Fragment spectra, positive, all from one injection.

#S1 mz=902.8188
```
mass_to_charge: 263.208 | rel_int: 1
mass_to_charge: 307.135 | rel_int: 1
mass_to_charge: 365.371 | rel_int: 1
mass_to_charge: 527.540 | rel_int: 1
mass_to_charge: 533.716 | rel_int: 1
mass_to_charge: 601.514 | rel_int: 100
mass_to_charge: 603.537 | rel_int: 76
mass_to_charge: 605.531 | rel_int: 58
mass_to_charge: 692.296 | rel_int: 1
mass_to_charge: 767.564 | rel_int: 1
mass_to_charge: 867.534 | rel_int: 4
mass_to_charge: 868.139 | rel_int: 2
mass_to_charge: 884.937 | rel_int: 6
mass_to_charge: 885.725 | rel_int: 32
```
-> Peaks explained: 603.537 C39H71O4+, 601.514 C39H69O4+. C57H108NO6+; most likely C57H104O6 as [M+NH4]+. No structure assigned. Likely class: Glycerolipids. Confidence 0.92. tR 3216 s. Energy setting: 35.

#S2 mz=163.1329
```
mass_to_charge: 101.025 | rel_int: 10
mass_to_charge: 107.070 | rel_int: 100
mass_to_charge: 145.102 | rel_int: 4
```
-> Composition C8H19O3+; not identified further. Confidence 1.00. tR 1564 s. Energy setting: 35.
Candidates for C8H18O3 [M+H]+, with the chance of each: Diethylene glycol diethyl ether, CCOCCOCCOCC (16%); not listed (84%)

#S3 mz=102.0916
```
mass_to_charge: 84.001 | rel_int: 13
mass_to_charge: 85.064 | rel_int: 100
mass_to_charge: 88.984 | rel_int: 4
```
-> Composition C5H12NO+; not identified further. Confidence 0.96. tR 2194 s. Energy setting: 35.

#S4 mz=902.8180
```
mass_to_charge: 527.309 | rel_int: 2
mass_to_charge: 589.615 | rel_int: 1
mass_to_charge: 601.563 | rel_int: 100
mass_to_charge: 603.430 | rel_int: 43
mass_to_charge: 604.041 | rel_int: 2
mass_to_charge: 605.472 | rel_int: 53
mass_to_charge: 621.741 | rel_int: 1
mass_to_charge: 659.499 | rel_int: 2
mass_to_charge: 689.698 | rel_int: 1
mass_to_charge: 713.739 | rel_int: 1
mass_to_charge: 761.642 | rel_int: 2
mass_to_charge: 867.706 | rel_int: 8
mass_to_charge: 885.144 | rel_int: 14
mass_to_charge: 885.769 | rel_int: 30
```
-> Composition C57H108NO6+; not identified further. Confidence 0.95. tR 3373 s. Energy setting: 35.

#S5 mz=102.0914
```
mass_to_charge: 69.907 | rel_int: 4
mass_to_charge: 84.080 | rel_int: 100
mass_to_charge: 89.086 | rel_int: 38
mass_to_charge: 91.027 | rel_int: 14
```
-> Composition C5H12NO+; not identified further. Confidence 0.90. tR 1780 s. Energy setting: 35.

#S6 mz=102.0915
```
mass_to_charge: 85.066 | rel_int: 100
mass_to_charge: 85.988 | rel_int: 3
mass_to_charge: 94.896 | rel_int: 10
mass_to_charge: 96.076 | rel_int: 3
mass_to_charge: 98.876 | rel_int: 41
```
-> Composition C5H12NO+; not identified further. Confidence 0.95. tR 1584 s. Energy setting: 35.

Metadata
Listed for the study as a whole: Physcomitrium patens, blank sample
Instrument: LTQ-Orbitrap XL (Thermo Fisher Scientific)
Run details: treatment: 18O treatment; strain: Gransden; tissue: gametophore; organism: Physcomitrium patens
Dataset: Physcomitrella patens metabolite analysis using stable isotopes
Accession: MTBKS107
